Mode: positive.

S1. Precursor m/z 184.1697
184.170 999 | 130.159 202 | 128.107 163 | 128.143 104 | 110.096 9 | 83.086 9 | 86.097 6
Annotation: Assigned ions: 130.159 C8H20N+, 128.143 C8H18N+, 128.107 C7H14NO+, 110.096 C7H12N+, 83.086 C6H11+. Likely formula C11H21NO ([M+H]+, ion C11H22NO+). RT = 556 s.
Ranked candidates for C11H21NO [M+H]+: N,N-dibutylprop-2-enamide, C=CC(=O)N(CCCC)CCCC (14%); something else (86%)

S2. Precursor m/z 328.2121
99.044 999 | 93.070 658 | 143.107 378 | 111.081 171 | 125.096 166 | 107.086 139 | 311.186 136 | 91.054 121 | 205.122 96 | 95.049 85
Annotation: Composition C17H30NO5+; not identified further. RT = 557 s

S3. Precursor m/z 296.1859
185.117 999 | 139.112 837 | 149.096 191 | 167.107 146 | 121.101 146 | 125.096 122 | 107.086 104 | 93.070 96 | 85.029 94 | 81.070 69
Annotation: Composition C16H26NO4+; not identified further. RT = 560 s

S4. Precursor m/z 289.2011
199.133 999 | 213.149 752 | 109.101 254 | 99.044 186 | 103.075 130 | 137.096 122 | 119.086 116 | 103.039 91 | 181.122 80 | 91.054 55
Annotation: Likely formula C15H28O5 ([M+H]+, ion C15H29O5+). RT = 562 s

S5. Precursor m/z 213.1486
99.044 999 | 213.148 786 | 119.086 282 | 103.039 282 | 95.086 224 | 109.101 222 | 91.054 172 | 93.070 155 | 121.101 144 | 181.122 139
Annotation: Composition C12H21O3+; not identified further. RT = 562 s

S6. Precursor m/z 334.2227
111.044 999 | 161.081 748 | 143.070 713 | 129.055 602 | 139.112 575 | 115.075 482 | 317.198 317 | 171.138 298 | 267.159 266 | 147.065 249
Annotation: Composition C16H32NO6+; not identified further. Likely class: Fatty Acyls. RT = 564 s

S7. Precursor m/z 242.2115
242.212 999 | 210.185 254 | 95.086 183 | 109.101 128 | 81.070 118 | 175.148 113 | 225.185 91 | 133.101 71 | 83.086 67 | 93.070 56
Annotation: Assigned ions: 210.185 C13H24NO+, 95.086 C7H11+. Composition C14H28NO2+; not identified further. RT = 566 s

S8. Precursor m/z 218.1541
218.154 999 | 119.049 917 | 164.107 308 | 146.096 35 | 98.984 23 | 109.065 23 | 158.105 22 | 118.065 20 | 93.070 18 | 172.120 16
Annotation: Fragments: 164.107 C10H14NO+, 119.049 C8H7O+. Likely formula C14H19NO ([M+H]+, ion C14H20NO+). Likely class: Benzene and substituted derivatives. RT = 570 s

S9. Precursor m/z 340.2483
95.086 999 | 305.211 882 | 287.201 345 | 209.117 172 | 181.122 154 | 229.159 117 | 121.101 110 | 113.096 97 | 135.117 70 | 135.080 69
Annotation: Composition C19H34NO4+; not identified further. RT = 570 s

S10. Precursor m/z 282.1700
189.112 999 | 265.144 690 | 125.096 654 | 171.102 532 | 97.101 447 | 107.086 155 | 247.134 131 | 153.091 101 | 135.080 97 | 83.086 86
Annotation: Likely formula C15H20O4 ([M+NH4]+, ion C15H24NO4+). RT = 571 s

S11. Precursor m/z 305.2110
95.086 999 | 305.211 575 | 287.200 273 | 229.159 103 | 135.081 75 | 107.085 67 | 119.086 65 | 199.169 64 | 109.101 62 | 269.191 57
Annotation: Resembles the [M+H]+ spectrum of Isopetasol (CC(C)=C1CC2(C)C(=CC1=O)CCC(O)C2C, m/z 235.1693); the precursor differs by +C4H6O. (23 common, 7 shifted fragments) That gives C19H28O3 ([M+H]+). The link is tentative. May be an in-source fragment of S9. RT = 572 s

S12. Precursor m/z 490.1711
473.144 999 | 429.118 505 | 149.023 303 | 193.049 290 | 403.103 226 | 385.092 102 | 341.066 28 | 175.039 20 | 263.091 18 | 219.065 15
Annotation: Likely formula C24H24O10 ([M+NH4]+, ion C24H28NO10+). Likely class: Carboxylic acids and derivatives. RT = 575 s.
Ranked candidates for C24H24O10 [M+NH4]+: O=C1OCCOCCOC(=O)c2ccc(cc2)C(=O)OCCOCCOC(=O)c2ccc1cc2 (22%); O=C1OCCOCCOC(=O)c2cccc(c2)C(=O)OCCOCCOC(=O)c2cccc1c2 (13%); O=C1OCCOCCOC(=O)c2ccccc2C(=O)OCCOCCOC(=O)c2ccccc21 (5%); something else (60%)

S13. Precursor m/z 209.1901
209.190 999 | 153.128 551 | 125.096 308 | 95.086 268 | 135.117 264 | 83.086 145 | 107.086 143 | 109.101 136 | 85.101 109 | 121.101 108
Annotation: Composition C14H25O+; not identified further. RT = 575 s.
Ranked candidates for C14H26O2 [M+H-H2O]+: 2,4,7,9-Tetramethyl-5-decyne-4,7-diol, CC(C)CC(C)(O)C#CC(C)(O)CC(C)C (30%); something else (70%)

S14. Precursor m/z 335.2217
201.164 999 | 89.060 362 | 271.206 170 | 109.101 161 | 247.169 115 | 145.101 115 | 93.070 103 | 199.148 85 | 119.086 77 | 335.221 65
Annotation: Composition C20H31O4+; not identified further. RT = 576 s

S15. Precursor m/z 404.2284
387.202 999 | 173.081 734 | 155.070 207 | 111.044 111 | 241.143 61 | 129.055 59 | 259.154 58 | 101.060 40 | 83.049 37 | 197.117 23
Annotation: Assigned ions: 387.202 C19H31O8+, 173.081 C8H13O4+, 155.070 C8H11O3+. Likely formula C19H30O8 ([M+NH4]+, ion C19H34NO8+). Likely class: Carboxylic acids and derivatives. RT = 577 s.
Ranked candidates for C19H30O8 [M+NH4]+: CC1(C)COC(=O)CCCCC(=O)OCCOC(=O)CCCCC(=O)OC1 (43%); something else (57%)

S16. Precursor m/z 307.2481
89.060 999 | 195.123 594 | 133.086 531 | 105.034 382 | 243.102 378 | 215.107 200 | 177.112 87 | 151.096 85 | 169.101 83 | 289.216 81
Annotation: Likely formula C16H34O5 ([M+H]+, ion C16H35O5+). Likely class: Organooxygen compounds. RT = 578 s.
Ranked candidates for C16H34O5 [M+H]+: CCCCCCCCOCCOCCOCCOCCO (28%); something else (72%)

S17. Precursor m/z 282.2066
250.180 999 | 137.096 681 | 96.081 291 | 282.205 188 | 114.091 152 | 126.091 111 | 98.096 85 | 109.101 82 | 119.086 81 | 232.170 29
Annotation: Peaks explained: 250.180 C15H24NO2+, 137.096 C9H13O+, 126.091 C7H12NO+, 114.091 C6H12NO+, 98.096 C6H12N+, 96.081 C6H10N+. Composition C16H28NO3+; not identified further. RT = 578 s

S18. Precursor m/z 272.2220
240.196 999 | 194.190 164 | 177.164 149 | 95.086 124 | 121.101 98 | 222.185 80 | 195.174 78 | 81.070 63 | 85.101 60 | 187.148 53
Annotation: Composition C15H30NO3+; not identified further. RT = 582 s

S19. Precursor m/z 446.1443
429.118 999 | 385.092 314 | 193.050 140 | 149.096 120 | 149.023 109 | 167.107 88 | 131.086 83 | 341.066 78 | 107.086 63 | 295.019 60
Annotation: Main product ions: 429.118 C22H21O9+, 385.092 C20H17O8+, 193.050 C10H9O4+. Likely formula C22H20O9 ([M+NH4]+, ion C22H24NO9+). Likely class: Carboxylic acids and derivatives. RT = 583 s.
Ranked candidates for C22H20O9 [M+NH4]+: O=C1OCCOCCOC(=O)c2ccc(cc2)C(=O)OCCOC(=O)c2ccc1cc2 (26%); O=C1OCCOCCOC(=O)c2cccc(c2)C(=O)OCCOC(=O)c2cccc1c2 (12%); O=C1OCCOCCOC(=O)c2ccccc2C(=O)OCCOC(=O)c2ccccc21 (9%); something else (53%)

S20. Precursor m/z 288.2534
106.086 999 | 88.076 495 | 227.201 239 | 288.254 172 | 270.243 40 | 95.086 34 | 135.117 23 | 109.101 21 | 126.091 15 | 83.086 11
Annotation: Lauryl diethanolamide, CCCCCCCCCCCC(=O)N(CCO)CCO or a close isomer (C16H33NO3, [M+H]+). Likely class: Fatty Acyls. RT = 587 s

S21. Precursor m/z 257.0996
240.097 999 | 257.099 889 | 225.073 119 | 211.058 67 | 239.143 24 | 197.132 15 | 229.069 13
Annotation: Main product ions: 225.073 C15H13S+, 211.058 C14H11S+. Likely formula C16H16OS ([M+H]+, ion C16H17OS+). RT = 588 s.
Ranked candidates for C16H16OS [M+H]+: 3-ethyl-8-methyl-6H-benzo[c]thiochromene 5-oxide, CCc1ccc2c(c1)S(=O)Cc1cc(C)ccc1-2 (4%); 2,9,9-trimethylthioxanthene 10-oxide, Cc1ccc2c(c1)C(C)(C)c1ccccc1S2=O (3%); CCc1ccc2c(c1)S(=O)c1cc(CC)ccc1-2 (in silico) (3%); something else (90%)

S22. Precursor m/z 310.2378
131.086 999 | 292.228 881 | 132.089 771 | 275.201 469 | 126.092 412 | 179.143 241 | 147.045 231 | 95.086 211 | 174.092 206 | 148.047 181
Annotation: Composition C18H32NO3+; not identified further. RT = 590 s

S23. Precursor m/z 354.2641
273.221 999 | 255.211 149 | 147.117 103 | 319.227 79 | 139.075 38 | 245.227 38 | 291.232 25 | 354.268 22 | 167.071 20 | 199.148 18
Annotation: Composition C20H36NO4+; not identified further. Likely class: Prenol lipids. RT = 591 s

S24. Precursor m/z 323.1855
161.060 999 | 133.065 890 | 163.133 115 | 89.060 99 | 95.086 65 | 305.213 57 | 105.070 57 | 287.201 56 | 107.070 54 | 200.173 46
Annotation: Likely formula C18H26O5 ([M+H]+, ion C18H27O5+). RT = 591 s

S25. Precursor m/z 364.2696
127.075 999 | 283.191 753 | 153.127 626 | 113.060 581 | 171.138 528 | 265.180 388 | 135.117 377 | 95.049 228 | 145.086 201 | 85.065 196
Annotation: Fragments: 283.191 C16H27O4+, 265.180 C16H25O3+, 171.138 C10H19O2+, 153.127 C10H17O+, 127.075 C7H11O2+, 113.060 C6H9O2+. Likely formula C18H34O6 ([M+NH4]+, ion C18H38NO6+). RT = 592 s

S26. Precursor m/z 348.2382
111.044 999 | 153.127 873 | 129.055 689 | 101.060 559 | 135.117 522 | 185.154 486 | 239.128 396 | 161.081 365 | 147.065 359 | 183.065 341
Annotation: Assigned ions: 185.154 C11H21O2+, 153.127 C10H17O+, 135.117 C10H15+, 129.055 C6H9O3+, 111.044 C6H7O2+, 101.060 C5H9O2+. Likely formula C17H30O6 ([M+NH4]+, ion C17H34NO6+). Likely class: Fatty Acyls. RT = 593 s

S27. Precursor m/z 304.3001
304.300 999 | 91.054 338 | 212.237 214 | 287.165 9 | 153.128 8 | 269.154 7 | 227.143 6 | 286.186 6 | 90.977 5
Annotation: Benzododecinium, CCCCCCCCCCCC[N+](C)(C)Cc1ccccc1 or a close isomer (C21H38N, [M]+). Likely class: Benzene and substituted derivatives. RT = 596 s.
Ranked candidates for C21H38N [M]+: Benzododecinium, CCCCCCCCCCCC[N+](C)(C)Cc1ccccc1 (97%); something else (3%)

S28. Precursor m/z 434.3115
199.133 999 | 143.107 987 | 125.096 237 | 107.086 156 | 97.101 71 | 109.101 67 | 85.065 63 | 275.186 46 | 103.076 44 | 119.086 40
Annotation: Likely formula C22H40O7 ([M+NH4]+, ion C22H44NO7+). RT = 597 s

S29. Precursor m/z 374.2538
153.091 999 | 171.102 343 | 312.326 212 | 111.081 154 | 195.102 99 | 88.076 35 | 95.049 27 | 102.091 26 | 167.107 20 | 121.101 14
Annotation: Likely formula C19H32O6 ([M+NH4]+, ion C19H36NO6+). RT = 598 s

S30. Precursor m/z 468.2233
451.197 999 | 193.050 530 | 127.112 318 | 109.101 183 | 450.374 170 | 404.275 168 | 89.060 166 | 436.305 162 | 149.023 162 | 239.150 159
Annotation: Best ion formula, uncertain: C23H34NO9+. RT = 600 s

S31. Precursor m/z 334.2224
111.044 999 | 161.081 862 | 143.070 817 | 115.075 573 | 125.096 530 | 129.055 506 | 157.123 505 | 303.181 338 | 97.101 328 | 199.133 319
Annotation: Likely formula C16H28O6 ([M+NH4]+, ion C16H32NO6+). Likely class: Fatty Acyls. RT = 600 s

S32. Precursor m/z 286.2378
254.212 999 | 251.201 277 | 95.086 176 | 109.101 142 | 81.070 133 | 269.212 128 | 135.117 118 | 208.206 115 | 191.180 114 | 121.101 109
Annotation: Fragments: 254.212 C15H28NO2+, 251.201 C16H27O2+, 95.086 C7H11+. Composition C16H32NO3+; not identified further. RT = 603 s

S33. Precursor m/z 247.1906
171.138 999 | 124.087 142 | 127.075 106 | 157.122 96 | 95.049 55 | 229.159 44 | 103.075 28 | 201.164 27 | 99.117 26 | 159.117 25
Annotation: Assigned ions: 171.138 C10H19O2+, 157.122 C9H17O2+, 127.075 C7H11O2+. Likely formula C13H26O4 ([M+H]+, ion C13H27O4+). RT = 604 s

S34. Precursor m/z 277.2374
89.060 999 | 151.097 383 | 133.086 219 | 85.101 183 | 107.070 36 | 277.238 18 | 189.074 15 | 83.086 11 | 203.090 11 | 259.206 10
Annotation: Assigned ions: 151.097 C6H15O4+, 85.101 C6H13+. Composition C15H33O4+; not identified further. Likely class: Organooxygen compounds. RT = 606 s

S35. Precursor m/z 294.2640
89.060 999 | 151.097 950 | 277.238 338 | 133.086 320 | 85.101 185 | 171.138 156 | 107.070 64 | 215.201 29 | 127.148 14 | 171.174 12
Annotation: Likely formula C15H32O4 ([M+NH4]+, ion C15H36NO4+). Likely class: Organooxygen compounds. RT = 606 s.
Ranked candidates for C15H32O4 [M+NH4]+: 2-[2-(2-nonoxyethoxy)ethoxy]ethanol, CCCCCCCCCOCCOCCOCCO (45%); 2-[2-[2-(7-methyloctoxy)ethoxy]ethoxy]ethanol, CC(C)CCCCCCOCCOCCOCCO (4%); something else (51%)

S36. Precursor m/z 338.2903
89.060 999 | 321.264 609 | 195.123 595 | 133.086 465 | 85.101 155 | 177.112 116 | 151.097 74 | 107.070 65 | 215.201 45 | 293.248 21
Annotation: Fragments: 321.264 C17H37O5+, 195.123 C8H19O5+, 151.097 C6H15O4+, 107.070 C4H11O3+, 85.101 C6H13+. Likely formula C17H36O5 ([M+NH4]+, ion C17H40NO5+). Likely class: Organooxygen compounds. RT = 607 s.
Ranked candidates for C17H36O5 [M+NH4]+: 2-[2-[2-(2-nonoxyethoxy)ethoxy]ethoxy]ethanol, CCCCCCCCCOCCOCCOCCOCCO (34%); 2-[2-[2-[2-(7-methyloctoxy)ethoxy]ethoxy]ethoxy]ethanol, CC(C)CCCCCCOCCOCCOCCOCCO (6%); something else (60%)

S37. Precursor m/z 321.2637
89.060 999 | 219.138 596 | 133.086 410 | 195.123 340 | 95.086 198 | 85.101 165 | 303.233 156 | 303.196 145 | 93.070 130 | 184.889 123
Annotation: Fragment formulas: 195.123 C8H19O5+, 95.086 C7H11+, 85.101 C6H13+. Likely formula C17H36O5 ([M+H]+, ion C17H37O5+). Likely class: Organooxygen compounds. RT = 607 s.
Ranked candidates for C17H36O5 [M+H]+: 2-[2-[2-(2-nonoxyethoxy)ethoxy]ethoxy]ethanol, CCCCCCCCCOCCOCCOCCOCCO (19%); something else (81%)

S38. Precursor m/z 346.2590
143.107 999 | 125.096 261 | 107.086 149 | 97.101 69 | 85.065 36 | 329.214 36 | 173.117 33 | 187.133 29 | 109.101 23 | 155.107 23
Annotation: Peaks explained: 143.107 C8H15O2+, 125.096 C8H13O+, 107.086 C8H11+. Best ion formula, uncertain: C18H36NO5+. RT = 608 s

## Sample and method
Source given for the study: environmental samples
Mass spectrometer: Q Exactive
Run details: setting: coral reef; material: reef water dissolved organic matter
Title: Moorea2021 Diel PearlJam Recharge
Repository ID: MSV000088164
